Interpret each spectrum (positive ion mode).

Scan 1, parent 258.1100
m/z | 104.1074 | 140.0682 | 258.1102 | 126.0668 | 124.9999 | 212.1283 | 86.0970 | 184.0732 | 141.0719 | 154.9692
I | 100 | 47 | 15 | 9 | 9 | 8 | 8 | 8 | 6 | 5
assignment | C5H14NO+ | - | C8H21NO6P+ (precursor) | - | C2H6O4P+ | - | C5H12N+ | C5H15NO4P+ (C3H6O2 lost) | - | -
Result: The ion is C8H21NO6P+. Class: Glycerophospholipids. Retention time: 24 s.

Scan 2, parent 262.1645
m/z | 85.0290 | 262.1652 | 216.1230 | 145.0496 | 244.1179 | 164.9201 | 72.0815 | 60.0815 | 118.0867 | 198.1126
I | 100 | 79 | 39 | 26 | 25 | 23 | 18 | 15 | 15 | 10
assignment | C4H5O2+ | C12H24NO5+ (precursor) | C10H18NO4+ (C2H6O lost) | C6H9O4+ | - | - | C4H10N+ | C3H10N+ | C5H12NO2+ | C10H16NO3+ (C2H8O2 lost)
Result: Fragments are those of a acylcarnitine. Mass fits CAR 5:0;O, C12H23NO5, as [M+H]+. Retention time: 25 s.

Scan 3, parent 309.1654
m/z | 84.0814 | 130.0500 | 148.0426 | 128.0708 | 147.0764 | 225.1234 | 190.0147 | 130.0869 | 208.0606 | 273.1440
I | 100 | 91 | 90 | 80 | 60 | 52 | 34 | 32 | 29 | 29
assignment | C5H10N+ | C5H8NO3+ | - | C6H10NO2+ | C5H11N2O3+ | C11H17N2O3+ (CH8O4 lost) | - | C6H12NO2+ | - | -
Result: C12H25N2O7+; most likely C12H24N2O7 as [M+H]+. No structure assigned. Class: Carboxylic acids and derivatives. Retention time: 26 s.
Structure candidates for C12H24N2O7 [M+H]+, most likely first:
- 31% fructosyl-lysine, NC(CCCCNCC(=O)C(O)C(O)C(O)CO)C(=O)O
- 5% NCCCCC(NCC1(O)OC(CO)C(O)C1O)C(=O)O
- 5% NCCCCC(NCC(=O)C(O)C(O)C(O)CO)C(=O)O
- 59% something else

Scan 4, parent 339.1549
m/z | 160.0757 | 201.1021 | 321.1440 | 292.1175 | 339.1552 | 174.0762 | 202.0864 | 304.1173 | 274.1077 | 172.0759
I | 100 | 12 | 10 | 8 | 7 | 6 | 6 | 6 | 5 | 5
assignment | C10H10NO+ | C12H13N2O+ | - | - | C16H23N2O6+ (precursor) | C7H12NO4+ | C12H12NO2+ | - | C15H16NO4+ (CH7NO2 lost) | C11H10NO+
Result: C16H23N2O6+; most likely C16H22N2O6 as [M+H]+. No structure assigned. Retention time: 27 s.
Structure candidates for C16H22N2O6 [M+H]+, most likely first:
- 11% Oc1ccc2[nH]cc(CCNCC3(O)OCC(O)C(O)C3O)c2c1
- 4% OCC1OC(O)C(NCCc2c[nH]c3ccc(O)cc23)C(O)C1O (in silico)
- 4% OCC1OC(NCCc2c[nH]c3ccc(O)cc23)C(O)C(O)C1O (in silico)
- 81% something else

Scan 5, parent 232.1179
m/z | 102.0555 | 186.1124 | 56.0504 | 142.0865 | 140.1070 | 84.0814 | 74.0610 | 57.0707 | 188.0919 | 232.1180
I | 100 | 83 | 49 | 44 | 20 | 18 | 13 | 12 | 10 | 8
assignment | C4H8NO2+ | C9H16NO3+ (CH2O2 lost) | C3H6N+ | C7H12NO2+ (C3H6O3 lost) | C8H14NO+ (C2H4O4 lost) | C5H10N+ | C3H8NO+ | C4H9+ | C8H14NO4+ (C2H4O lost) | C10H18NO5+ (precursor)
Result: C10H18NO5+; most likely C10H17NO5 as [M+H]+. No structure assigned. Class: Carboxylic acids and derivatives. Retention time: 28 s.

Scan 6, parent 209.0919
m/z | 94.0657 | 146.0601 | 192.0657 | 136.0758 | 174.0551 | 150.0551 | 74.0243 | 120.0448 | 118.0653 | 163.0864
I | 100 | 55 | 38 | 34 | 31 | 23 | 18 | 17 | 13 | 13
assignment | C6H8N+ (piece *c1ccccc1N) | C9H8NO+ (CH5NO2 lost) | C10H10NO3+ (NH3 lost) | C8H10NO+ (piece *CC(=O)c1ccccc1N) | C10H8NO2+ (H2O + NH3 lost) | C8H8NO2+ (C2H5NO lost) | C2H4NO2+ | C7H6NO+ (piece *C(=O)c1ccccc1N) | C8H8N+ (C2H5NO3 lost) | C9H11N2O+ (CH2O2 lost)
Result: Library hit: Kynurenine; C10H12N2O3; [M+H]+; Nc1ccccc1C(=O)CC(N)C(=O)O. (Organooxygen compounds). Retention time: 29 s.

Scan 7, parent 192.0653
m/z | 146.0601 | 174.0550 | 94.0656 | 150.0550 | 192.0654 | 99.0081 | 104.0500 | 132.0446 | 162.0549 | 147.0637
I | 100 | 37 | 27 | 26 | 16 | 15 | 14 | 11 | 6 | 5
assignment | C9H8NO+ (CH2O2 lost) | C10H8NO2+ (H2O lost) | C6H8N+ (C4H2O3 lost) | C8H8NO2+ (C2H2O lost) | C10H10NO3+ (precursor) | C4H3O3+ (C6H7N lost) | C7H6N+ (C3H4O3 lost) | C8H6NO+ (C2H4O2 lost) | C9H8NO2+ (CH2O lost) | -
Result: The ion is C10H10NO3+. Co-elutes with scan 6, which gives this ion as a fragment: possibly formed in the source. Retention time: 29 s.

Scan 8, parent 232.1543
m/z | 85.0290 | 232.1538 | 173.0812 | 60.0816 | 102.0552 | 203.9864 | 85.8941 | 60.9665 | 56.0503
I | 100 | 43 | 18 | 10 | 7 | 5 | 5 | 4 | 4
assignment | C4H5O2+ | C11H22NO4+ (precursor) | C8H13O4+ (C3H9N lost) | C3H10N+ | C4H8NO2+ | - | - | - | C3H6N+
Result: acylcarnitine; CAR 4:0; C11H21NO4; [M+H]+. Retention time: 36 s.

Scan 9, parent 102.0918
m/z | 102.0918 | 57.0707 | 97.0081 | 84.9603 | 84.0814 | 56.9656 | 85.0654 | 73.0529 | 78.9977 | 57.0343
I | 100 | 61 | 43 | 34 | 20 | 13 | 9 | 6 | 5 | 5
assignment | C5H12NO+ (precursor) | C4H9+ (CH3NO lost) | - | - | C5H10N+ (H2O lost) | - | C5H9O+ (NH3 lost) | - | - | C3H5O+ (C2H7N lost)
Result: The ion is C5H12NO+. Retention time: 42 s.

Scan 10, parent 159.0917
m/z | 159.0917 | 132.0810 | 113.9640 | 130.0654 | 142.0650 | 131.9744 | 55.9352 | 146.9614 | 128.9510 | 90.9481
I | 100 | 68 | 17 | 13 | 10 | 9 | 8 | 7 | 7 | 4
assignment | C10H11N2+ (precursor) | C9H10N+ (HCN lost) | - | C9H8N+ (CH3N lost) | C10H8N+ (NH3 lost) | - | - | - | - | -
Result: The ion is C10H11N2+. Retention time: 50 s.

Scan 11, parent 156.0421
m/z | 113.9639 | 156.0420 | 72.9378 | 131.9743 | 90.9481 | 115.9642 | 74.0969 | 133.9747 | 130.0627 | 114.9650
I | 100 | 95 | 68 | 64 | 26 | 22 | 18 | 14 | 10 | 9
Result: No annotation. Retention time: 127 s.

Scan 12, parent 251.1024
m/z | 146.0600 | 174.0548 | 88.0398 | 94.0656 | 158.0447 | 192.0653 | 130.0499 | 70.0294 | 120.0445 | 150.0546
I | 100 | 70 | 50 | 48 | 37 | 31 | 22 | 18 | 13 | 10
assignment | C9H8NO+ | C10H8NO2+ (C2H7NO2 lost) | C3H6NO2+ | C6H8N+ (piece *c1ccccc1N) | C6H8NO4+ (piece *C(=O)CC(NC(C)=O)C(=O)O) | C10H10NO3+ (piece *C(CC(=O)c1ccccc1N)C(=O)O) | C5H8NO3+ (piece *CC(NC(C)=O)C(=O)O) | C3H4NO+ | C7H6NO+ (piece *C(=O)c1ccccc1N) | C8H8NO2+
Result: [M+H]+ of C12H14N2O4; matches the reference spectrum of CC(=O)NC(CC(=O)c1ccccc1N)C(=O)O. Retention time: 149 s.

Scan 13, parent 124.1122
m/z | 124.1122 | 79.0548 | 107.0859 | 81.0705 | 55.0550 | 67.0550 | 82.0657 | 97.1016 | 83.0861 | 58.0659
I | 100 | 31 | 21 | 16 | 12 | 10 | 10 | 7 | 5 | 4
assignment | C8H14N+ (precursor) | C6H7+ (C2H7N lost) | C8H11+ (NH3 lost) | C6H9+ (C2H5N lost) | C4H7+ (C4H7N lost) | C5H7+ (C3H7N lost) | C5H8N+ (C3H6 lost) | C7H13+ (HCN lost) | C6H11+ (C2H3N lost) | C3H8N+ (C5H6 lost)
Result: The ion is C8H14N+. Retention time: 154 s.

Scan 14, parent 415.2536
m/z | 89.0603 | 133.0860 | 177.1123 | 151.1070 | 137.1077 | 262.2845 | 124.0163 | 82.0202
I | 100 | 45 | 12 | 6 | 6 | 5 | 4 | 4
assignment | C4H9O2+ (piece *CCOCCO) | C6H13O3+ (piece *CCOCCOCCO) | C8H17O4+ (piece *CCOCCOCCOCCO) | - | - | - | - | -
Result: C18H38O10, seen as [M+H]+; assigned to Nonaethylene glycol, OCCOCCOCCOCCOCCOCCOCCOCCOCCO. Class: Organooxygen compounds. Retention time: 158 s.
Structure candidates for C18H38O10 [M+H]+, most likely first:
- 90% Nonaethylene glycol, OCCOCCOCCOCCOCCOCCOCCOCCOCCO
- 10% something else

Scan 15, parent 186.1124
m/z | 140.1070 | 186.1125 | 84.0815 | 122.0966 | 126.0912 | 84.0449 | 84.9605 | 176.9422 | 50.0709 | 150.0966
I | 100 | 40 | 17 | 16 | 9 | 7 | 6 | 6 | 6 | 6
assignment | C8H14NO+ (CH2O2 lost) | C9H16NO3+ (precursor) | C5H10N+ | C8H12N+ (CH2O2 + H2O lost) | C7H12NO+ (C2H4O2 lost) | C4H6NO+ | - | - | - | -
Result: C9H16NO3+; most likely C9H15NO3 as [M+H]+. No structure assigned. Class: Carboxylic acids and derivatives. Retention time: 159 s.

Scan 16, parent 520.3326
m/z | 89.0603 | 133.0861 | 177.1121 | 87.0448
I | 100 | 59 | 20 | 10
assignment | C4H9O2+ (piece *CCOCCO) | C6H13O3+ (piece *CCOCCOCCO) | C8H17O4+ (piece *CCOCCOCCOCCO) | C4H7O2+
Result: undecaethylene glycol, C22H46O12, [M+NH4]+, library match (level 2). SMILES OCCOCCOCCOCCOCCOCCOCCOCCOCCOCCOCCO. Class: Organooxygen compounds. Retention time: 173 s.

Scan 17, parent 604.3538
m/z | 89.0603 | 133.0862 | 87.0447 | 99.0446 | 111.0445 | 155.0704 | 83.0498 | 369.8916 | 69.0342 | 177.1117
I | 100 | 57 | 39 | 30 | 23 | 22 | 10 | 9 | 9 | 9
assignment | C4H9O2+ | C6H13O3+ | C4H7O2+ | C5H7O2+ | C6H7O2+ | C8H11O3+ | C5H7O+ | - | C4H5O+ | C8H17O4+
Result: C26H54NO14+; most likely C26H50O14 as [M+NH4]+. No structure assigned. Retention time: 177 s.
Structure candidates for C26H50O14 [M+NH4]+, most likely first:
- 11% OCCOCCOCCOCCOCCOC1COC2C(OCCOCCOCCOCCOCCO)COC12 (in silico)
- 4% OCCOCCOCCOCCOCCOCCOC1COC2C(OCCOCCOCCOCCO)COC12 (in silico)
- 85% something else

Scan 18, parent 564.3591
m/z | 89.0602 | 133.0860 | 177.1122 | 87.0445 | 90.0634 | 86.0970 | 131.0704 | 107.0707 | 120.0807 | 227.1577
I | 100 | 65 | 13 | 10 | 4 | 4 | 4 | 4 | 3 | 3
assignment | C4H9O2+ | C6H13O3+ | C8H17O4+ | C4H7O2+ | - | - | C6H11O3+ | - | - | -
Result: [M+NH4]+ of C24H50O13. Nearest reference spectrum dodecaethylene glycol, OCCOCCOCCOCCOCCOCCOCCOCCOCCOCCOCCOCCO; the fit is partial, so an isomer is as likely. Class: Organooxygen compounds. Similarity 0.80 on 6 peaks. Retention time: 179 s.

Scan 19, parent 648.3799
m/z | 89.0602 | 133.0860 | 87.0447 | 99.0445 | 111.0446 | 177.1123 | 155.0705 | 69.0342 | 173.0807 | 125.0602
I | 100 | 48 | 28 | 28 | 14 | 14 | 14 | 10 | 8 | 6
assignment | C4H9O2+ | C6H13O3+ | C4H7O2+ | C5H7O2+ | C6H7O2+ | C8H17O4+ | C8H11O3+ | C4H5O+ | C8H13O4+ | C7H9O2+
Result: C28H58NO15+; most likely C28H54O15 as [M+NH4]+. No structure assigned. Retention time: 182 s.
Structure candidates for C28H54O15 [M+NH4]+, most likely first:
- 14% OCCOCCOCCOCCOCCOCCOC1COC2C(OCCOCCOCCOCCOCCO)COC12 (in silico)
- 86% something else

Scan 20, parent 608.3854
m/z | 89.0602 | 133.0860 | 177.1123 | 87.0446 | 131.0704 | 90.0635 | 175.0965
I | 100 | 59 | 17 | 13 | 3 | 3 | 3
assignment | C4H9O2+ | C6H13O3+ | C8H17O4+ | C4H7O2+ | - | - | -
Result: C26H54O14, [M+NH4]+: HO-PEG13-OH or an isomer (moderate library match). OCCOCCOCCOCCOCCOCCOCCOCCOCCOCCOCCOCCOCCO. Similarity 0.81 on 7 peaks. Retention time: 184 s.

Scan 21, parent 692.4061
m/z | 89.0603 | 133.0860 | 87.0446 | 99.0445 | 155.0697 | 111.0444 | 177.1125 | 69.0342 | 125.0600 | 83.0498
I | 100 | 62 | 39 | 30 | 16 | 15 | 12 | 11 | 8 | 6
assignment | C4H9O2+ | C6H13O3+ | C4H7O2+ | C5H7O2+ | C8H11O3+ | C6H7O2+ | C8H17O4+ | C4H5O+ | C7H9O2+ | C5H7O+
Result: C30H62NO16+; most likely C30H58O16 as [M+NH4]+. No structure assigned. Retention time: 186 s.

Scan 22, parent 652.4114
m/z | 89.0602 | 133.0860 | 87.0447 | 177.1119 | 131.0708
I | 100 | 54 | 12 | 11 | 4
assignment | C4H9O2+ | C6H13O3+ | C4H7O2+ | C8H17O4+ | C6H11O3+
Result: Tentative: HO-PEG14-OH (C28H58O15, [M+NH4]+), OCCOCCOCCOCCOCCOCCOCCOCCOCCOCCOCCOCCOCCOCCO, or a close isomer. Retention time: 188 s.

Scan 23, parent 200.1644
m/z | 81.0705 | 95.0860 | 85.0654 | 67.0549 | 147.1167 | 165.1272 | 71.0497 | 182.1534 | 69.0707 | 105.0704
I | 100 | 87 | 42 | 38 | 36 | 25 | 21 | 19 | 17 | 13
assignment | C6H9+ | C7H11+ | C5H9O+ | C5H7+ | C11H15+ (2 H2O + NH3 lost) | C11H17O+ (H2O + NH3 lost) | C4H7O+ | C11H20NO+ (H2O lost) | C5H9+ | C8H9+ (C3H13NO2 lost)
Result: The ion is C11H22NO2+. Retention time: 228 s.

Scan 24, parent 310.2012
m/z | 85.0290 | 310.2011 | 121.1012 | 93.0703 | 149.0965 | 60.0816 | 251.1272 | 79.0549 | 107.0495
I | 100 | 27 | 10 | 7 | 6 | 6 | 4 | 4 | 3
assignment | C4H5O2+ | C17H28NO4+ (precursor) | C9H13+ | C7H9+ | C10H13O+ | C3H10N+ | - | - | -
Result: acylcarnitine; CAR 10:3; C17H27NO4; [M+H]+. Double-bond position and branching are not determined. Retention time: 233 s.

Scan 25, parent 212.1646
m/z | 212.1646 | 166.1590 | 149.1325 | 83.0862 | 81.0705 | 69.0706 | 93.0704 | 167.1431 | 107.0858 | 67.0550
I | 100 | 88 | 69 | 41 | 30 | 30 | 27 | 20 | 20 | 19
assignment | C12H22NO2+ (precursor) | C11H20N+ (CH2O2 lost) | C11H17+ (CH5NO2 lost) | C6H11+ | C6H9+ | C5H9+ | C7H9+ | C11H19O+ (CH3NO lost) | C8H11+ | C5H7+
Result: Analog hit: Dodecanedioic acid | O=C(O)CCCCCCCCCCC(=O)O | [M+H-H2O]+ | delta -0.9840 | +HN -O. 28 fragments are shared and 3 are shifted. That gives C12H22NO2+. Treat the relationship as a lead only. Retention time: 237 s.

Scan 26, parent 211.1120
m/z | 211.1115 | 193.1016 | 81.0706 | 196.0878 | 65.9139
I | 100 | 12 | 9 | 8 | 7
assignment | C15H15O+ (precursor) | C15H13+ (H2O lost) | C6H9+ | C14H12O+• | -
Result: The ion is C15H15O+. Retention time: 241 s.
Structure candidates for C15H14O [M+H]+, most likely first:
- 12% CC1=CC=c2c3c(oc2=CC1)C=CCC=C3
- 5% 4-benzylidene-2,6-dimethylcyclohexa-2,5-dien-1-one, CC1=CC(=Cc2ccccc2)C=C(C)C1=O
- 5% 2-[(1S)-cyclohex-2-en-1-yl]inden-1-one, O=C1C(C2C=CCCC2)=Cc2ccccc21
- 78% something else

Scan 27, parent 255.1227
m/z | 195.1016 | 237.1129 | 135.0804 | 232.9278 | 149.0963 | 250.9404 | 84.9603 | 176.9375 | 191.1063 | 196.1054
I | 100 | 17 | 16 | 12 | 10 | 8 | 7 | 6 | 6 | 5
assignment | C11H15O3+ (C2H4O2 lost) | C13H17O4+ (H2O lost) | C9H11O+ | - | C10H13O+ | - | - | - | C12H15O2+ (CH2O2 + H2O lost) | -
Result: C13H19O5+; most likely C13H18O5 as [M+H]+. No structure assigned. Retention time: 244 s.
Structure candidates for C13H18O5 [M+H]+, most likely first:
- 49% 3,4-dimethyl-5-carboxyethyl-2-furanbutanoic acid, Cc1c(CCCC(=O)O)oc(CCC(=O)O)c1C
- 11% 4-methyl-5-carboxyethyl-2-furanpentanoic acid, Cc1cc(CCCCC(=O)O)oc1CCC(=O)O
- 40% something else

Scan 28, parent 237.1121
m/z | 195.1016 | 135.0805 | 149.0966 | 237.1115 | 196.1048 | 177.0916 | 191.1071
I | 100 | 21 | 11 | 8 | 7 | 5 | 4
assignment | C11H15O3+ (C2H2O lost) | C9H11O+ | C10H13O+ (C3H4O3 lost) | C13H17O4+ (precursor) | - | C11H13O2+ (C2H4O2 lost) | -
Result: The ion is C13H17O4+. Retention time: 244 s.

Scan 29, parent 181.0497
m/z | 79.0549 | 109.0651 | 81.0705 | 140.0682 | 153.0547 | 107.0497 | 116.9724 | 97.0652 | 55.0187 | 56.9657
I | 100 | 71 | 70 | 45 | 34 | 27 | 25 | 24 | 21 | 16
assignment | C6H7+ | C7H9O+ (C2O3 lost) | C6H9+ (C3O4 lost) | - | C8H9O3+ (CO lost) | C7H7O+ (C2H2O3 lost) | - | C6H9O+ (C3O3 lost) | C3H3O+ | -
Result: The ion is C9H9O4+. Retention time: 247 s.

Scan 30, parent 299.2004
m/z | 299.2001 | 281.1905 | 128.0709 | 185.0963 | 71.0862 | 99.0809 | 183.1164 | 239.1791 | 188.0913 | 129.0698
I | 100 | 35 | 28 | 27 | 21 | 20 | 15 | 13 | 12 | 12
assignment | C20H27O2+ (precursor) | C20H25O+ (H2O lost) | - | C13H13O+ | C5H11+ | C6H11O+ | C14H15+ | C18H23+ (C2H4O2 lost) | - | C10H9+
Result: The ion is C20H27O2+. Retention time: 256 s.

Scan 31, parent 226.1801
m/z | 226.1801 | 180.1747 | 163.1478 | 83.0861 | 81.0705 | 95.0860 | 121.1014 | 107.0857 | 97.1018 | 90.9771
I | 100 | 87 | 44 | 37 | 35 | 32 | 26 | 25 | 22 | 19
assignment | C13H24NO2+ (precursor) | C12H22N+ (CH2O2 lost) | C12H19+ (CH5NO2 lost) | C6H11+ | C6H9+ | C7H11+ | C9H13+ | C8H11+ | C7H13+ | -
Result: The ion is C13H24NO2+. Retention time: 259 s.
Structure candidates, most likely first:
- 9% 13-amino-13-oxotridecanoic acid, NC(=O)CCCCCCCCCCCC(=O)O as [M+H-H2O]+ (in silico)
- 3% azacyclotetradecane-2,14-dione, O=C1CCCCCCCCCCCC(=O)N1 as [M+H]+
- 3% 12-(methylamino)-12-oxododecanoic acid, CNC(=O)CCCCCCCCCCC(=O)O as [M+H-H2O]+
- 85% something else

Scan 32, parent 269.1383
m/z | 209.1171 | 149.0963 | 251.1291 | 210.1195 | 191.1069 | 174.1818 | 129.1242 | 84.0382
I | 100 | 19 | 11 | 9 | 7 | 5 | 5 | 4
assignment | C12H17O3+ (C2H4O2 lost) | C10H13O+ | C14H19O4+ (H2O lost) | - | C12H15O2+ (C2H6O3 lost) | - | - | -
Result: The ion is C14H21O5+. Retention time: 264 s.

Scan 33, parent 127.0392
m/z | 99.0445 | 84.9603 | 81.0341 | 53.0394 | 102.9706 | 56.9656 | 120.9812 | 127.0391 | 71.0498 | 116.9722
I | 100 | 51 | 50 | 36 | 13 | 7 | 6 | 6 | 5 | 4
assignment | C5H7O2+ (CO lost) | - | C5H5O+ (CH2O2 lost) | C4H5+ (C2H2O3 lost) | - | - | - | C6H7O3+ (precursor) | C4H7O+ (C2O2 lost) | -
Result: The ion is C6H7O3+. Retention time: 264 s.

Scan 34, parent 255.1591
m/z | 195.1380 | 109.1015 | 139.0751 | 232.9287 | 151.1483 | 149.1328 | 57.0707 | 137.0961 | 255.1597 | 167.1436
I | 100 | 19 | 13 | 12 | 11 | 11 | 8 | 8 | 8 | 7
assignment | C12H19O2+ (C2H4O2 lost) | C8H13+ | C8H11O2+ | - | C11H19+ | C11H17+ | C4H9+ | C9H13O+ | C14H23O4+ (precursor) | C11H19O+ (C3H4O3 lost)
Result: C14H23O4+; most likely C14H22O4 as [M+H]+. No structure assigned. Retention time: 286 s.

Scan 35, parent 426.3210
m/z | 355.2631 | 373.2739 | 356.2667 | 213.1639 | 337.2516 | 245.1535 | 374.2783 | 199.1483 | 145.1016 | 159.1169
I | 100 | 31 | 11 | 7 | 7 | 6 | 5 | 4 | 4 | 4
assignment | C24H35O2+ (H9NO3 lost) | C24H37O3+ (2 H2O + NH3 lost) | - | C16H21+ | - | - | - | C15H19+ | C11H13+ | C12H15+
Result: [M+NH4]+ of cholic acid (C24H40O5); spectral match. CC(CCC(=O)O)C1CCC2C3C(O)CC4CC(O)CCC4(C)C3CC(O)C12C. Class: Steroids and steroid derivatives. Retention time: 298 s.

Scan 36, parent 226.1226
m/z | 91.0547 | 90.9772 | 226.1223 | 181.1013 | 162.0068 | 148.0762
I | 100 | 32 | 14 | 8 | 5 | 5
assignment | C7H7+ | - | C15H16NO+ (precursor) | C14H13+ (CH3NO lost) | - | C9H10NO+ (C6H6 lost)
Result: The ion is C15H16NO+. Retention time: 304 s.

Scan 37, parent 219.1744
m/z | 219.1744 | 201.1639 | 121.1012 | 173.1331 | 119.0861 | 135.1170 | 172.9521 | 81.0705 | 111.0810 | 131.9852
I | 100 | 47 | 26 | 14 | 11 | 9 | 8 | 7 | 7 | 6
assignment | C15H23O+ (precursor) | C15H21+ (H2O lost) | C9H13+ (C6H10O lost) | C13H17+ (C2H6O lost) | C9H11+ | C10H15+ (C5H8O lost) | - | C6H9+ | C7H11O+ | -
Result: The ion is C15H23O+. Retention time: 306 s.

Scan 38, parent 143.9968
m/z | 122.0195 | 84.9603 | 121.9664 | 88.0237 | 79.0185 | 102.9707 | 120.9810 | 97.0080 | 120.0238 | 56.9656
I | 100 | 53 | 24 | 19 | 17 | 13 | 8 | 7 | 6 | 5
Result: Unknown. Retention time: 311 s.

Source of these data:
Organism: Rattus norvegicus
Instrument: Q Exactive
Extract: methanol-water methanol-water (4:1)
Latitude and longitude as deposited: 42.06 N, 87.67 W
Sleep: ad libitum
Strain: Sprague Dawley
Material: blood plasma
Method: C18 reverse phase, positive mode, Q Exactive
Treatment: control diet
Time: time point 4
Data set: ONR Primary - Stool and Plasma
Keywords: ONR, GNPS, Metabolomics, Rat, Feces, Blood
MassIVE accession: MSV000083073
